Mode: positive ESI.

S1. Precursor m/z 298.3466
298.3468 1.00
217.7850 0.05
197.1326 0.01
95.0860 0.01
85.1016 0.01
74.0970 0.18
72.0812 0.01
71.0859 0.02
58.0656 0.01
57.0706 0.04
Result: Ion formula C20H44N+; adduct and structure open. Estimated probability 1.00. Elutes at 11.3 min.

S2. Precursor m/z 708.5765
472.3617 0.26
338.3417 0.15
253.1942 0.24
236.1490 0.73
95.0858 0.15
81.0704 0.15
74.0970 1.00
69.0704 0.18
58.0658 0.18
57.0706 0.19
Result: Level 3: DGTS 32:2 | C42H77NO7 | [M+H]+. Elutes at 11.2 min.

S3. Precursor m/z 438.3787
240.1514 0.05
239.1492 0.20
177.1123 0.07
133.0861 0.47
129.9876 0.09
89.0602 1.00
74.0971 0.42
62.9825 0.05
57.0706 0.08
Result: Fragment formulas: 239.1492 C10H23O6+, 57.0706 C4H9+. Ion formula C23H52NO6+; adduct and structure open. Estimated probability 0.97. Elutes at 11.2 min.

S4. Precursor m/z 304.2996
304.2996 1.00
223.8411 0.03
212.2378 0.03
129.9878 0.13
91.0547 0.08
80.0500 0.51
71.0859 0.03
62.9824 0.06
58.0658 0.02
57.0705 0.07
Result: [M]+ of C21H38N: Cetylpyridinium, CCCCCCCCCCCCCCCC[n+]1ccccc1, or an isomer much like it. Estimated probability 0.93. Elutes at 11.3 min.
Ranked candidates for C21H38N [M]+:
- Cetylpyridinium, CCCCCCCCCCCCCCCC[n+]1ccccc1, p=0.93
- something else, p=0.07

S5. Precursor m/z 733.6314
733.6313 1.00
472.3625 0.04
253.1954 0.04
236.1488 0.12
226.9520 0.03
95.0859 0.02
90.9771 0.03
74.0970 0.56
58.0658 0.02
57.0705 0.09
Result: No annotation. Elutes at 11.3 min.

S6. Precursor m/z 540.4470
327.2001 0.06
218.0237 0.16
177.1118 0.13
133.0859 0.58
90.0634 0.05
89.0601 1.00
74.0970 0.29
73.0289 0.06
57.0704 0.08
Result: Ion formula C28H62NO8+; adduct and structure open. Likely class: Organooxygen compounds. Estimated probability 0.94. Elutes at 11.2 min.

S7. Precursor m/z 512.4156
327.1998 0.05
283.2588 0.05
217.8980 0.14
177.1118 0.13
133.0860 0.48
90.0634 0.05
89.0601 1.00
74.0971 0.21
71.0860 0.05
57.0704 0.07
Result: Ion formula C26H58NO8+; adduct and structure open. Estimated probability 0.95. Elutes at 11.2 min.

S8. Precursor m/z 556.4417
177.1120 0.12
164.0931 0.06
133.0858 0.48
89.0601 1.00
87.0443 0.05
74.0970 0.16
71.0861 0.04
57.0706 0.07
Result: Peaks explained: 177.1120 C8H17O4+, 89.0601 C4H9O2+, 87.0443 C4H7O2+, 57.0706 C4H9+. Likely formula C28H58O9 ([M+NH4]+, ion C28H62NO9+). Estimated probability 0.99. Elutes at 11.3 min.
Ranked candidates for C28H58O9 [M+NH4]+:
- Octaethylene glycol monododecyl ether, CCCCCCCCCCCCOCCOCCOCCOCCOCCOCCOCCOCCO, p=0.62
- something else, p=0.38

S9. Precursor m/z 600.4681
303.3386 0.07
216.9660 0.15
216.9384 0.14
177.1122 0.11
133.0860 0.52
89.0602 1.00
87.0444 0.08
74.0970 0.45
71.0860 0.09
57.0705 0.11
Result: Ion formula C30H66NO10+; adduct and structure open. Estimated probability 0.99. Elutes at 11.3 min.

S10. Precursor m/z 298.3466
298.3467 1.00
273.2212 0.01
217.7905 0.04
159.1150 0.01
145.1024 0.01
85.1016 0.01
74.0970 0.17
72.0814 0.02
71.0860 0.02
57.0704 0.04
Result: Ion formula C20H44N+; adduct and structure open. Estimated probability 1.00. Elutes at 11.2 min.

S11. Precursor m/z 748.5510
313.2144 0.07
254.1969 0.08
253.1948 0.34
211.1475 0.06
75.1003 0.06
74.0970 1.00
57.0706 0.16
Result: Not annotated. Elutes at 11.3 min.

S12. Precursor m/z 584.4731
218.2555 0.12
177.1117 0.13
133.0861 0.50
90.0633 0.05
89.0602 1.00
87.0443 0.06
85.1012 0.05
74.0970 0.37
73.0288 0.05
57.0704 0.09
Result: Assigned ions: 177.1117 C8H17O4+, 89.0602 C4H9O2+, 57.0704 C4H9+. Ion formula C30H66NO9+; adduct and structure open. Likely class: Organooxygen compounds. Estimated probability 0.97. Elutes at 11.3 min.

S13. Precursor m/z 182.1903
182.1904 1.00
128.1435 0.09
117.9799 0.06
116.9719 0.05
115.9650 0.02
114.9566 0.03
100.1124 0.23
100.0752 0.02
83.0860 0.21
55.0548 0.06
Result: Ion formula C12H24N+; adduct and structure open. Likely class: Organonitrogen compounds. Estimated probability 1.00. Elutes at 11.2 min.

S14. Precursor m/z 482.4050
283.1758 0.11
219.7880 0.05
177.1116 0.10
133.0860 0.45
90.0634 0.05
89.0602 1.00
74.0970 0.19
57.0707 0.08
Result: Likely formula C25H52O7 ([M+NH4]+, ion C25H56NO7+). Estimated probability 0.93. Elutes at 11.3 min.
Ranked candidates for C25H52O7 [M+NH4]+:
- CCCCCCCCCCCCCOCCOCCOCCOCCOCCOCCO, p=0.21
- CCCCCCCCCCCC(C)OCCOCCOCCOCCOCCOCCO (in silico), p=0.12
- CC(C)CCCCCCCCCCOCCOCCOCCOCCOCCOCCO, p=0.03
- something else, p=0.64

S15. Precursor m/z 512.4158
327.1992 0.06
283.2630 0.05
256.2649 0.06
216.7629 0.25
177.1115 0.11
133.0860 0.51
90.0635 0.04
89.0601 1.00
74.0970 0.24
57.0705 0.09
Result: Assigned ions: 177.1115 C8H17O4+, 89.0601 C4H9O2+. Ion formula C26H58NO8+; adduct and structure open. Estimated probability 0.95. Elutes at 11.3 min.

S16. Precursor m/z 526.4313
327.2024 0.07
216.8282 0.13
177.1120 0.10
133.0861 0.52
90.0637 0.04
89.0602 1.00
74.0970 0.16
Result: Likely formula C27H56O8 ([M+NH4]+, ion C27H60NO8+). Estimated probability 0.95. Elutes at 11.2 min.
Ranked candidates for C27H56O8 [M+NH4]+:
- CCCCCCCCCCCCCOCCOCCOCCOCCOCCOCCOCCO, p=0.19
- CCCCCCCCCCCC(C)OCCOCCOCCOCCOCCOCCOCCO (in silico), p=0.10
- something else, p=0.71

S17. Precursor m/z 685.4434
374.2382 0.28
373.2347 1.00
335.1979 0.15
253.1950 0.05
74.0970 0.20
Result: Unassigned. Elutes at 11.2 min.

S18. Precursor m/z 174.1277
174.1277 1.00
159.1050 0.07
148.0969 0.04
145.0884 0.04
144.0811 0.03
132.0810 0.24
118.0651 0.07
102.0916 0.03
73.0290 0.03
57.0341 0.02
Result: Likely formula C12H15N ([M+H]+, ion C12H16N+). Estimated probability 1.00. Elutes at 11.3 min.
Ranked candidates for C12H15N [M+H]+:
- 2,2,4-Trimethyl-1,2-dihydroquinoline, CC1=CC(C)(C)Nc2ccccc21, p=0.29
- something else, p=0.71

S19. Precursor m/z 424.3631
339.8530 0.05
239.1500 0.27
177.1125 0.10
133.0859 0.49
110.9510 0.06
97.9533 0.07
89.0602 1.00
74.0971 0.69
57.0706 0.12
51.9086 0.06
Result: Ion formula C22H50NO6+; adduct and structure open. Likely class: Organooxygen compounds. Estimated probability 0.98. Elutes at 11.3 min.

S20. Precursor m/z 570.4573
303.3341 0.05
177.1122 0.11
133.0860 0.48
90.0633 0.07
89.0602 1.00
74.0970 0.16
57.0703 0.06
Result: Peaks explained: 177.1122 C8H17O4+, 89.0602 C4H9O2+, 57.0703 C4H9+. Likely formula C29H60O9 ([M+NH4]+, ion C29H64NO9+). Estimated probability 0.94. Elutes at 11.2 min.
Ranked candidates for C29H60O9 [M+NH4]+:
- CCCCCCCCCCCC(C)OCCOCCOCCOCCOCCOCCOCCOCCO, p=0.26
- CCCCCCCCCCCCCOCCOCCOCCOCCOCCOCCOCCOCCO, p=0.14
- CCCCCCCCCCC(CC)OCCOCCOCCOCCOCCOCCOCCOCCO (in silico), p=0.04
- CCCCCCC(CCCCCC)OCCOCCOCCOCCOCCOCCOCCOCCO (in silico), p=0.03
- something else, p=0.53

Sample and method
Source given for the study: environmental samples
Acquired on: Q Exactive HF
Study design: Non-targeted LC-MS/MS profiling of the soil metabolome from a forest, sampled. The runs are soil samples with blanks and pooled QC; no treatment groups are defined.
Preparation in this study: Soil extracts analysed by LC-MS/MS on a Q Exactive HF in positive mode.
Method: positive mode LC-MS/MS, Q Exactive HF
Setting: forest
Material: forest soil
Project: Tuebingen Forest Soil Meta-Metabolome
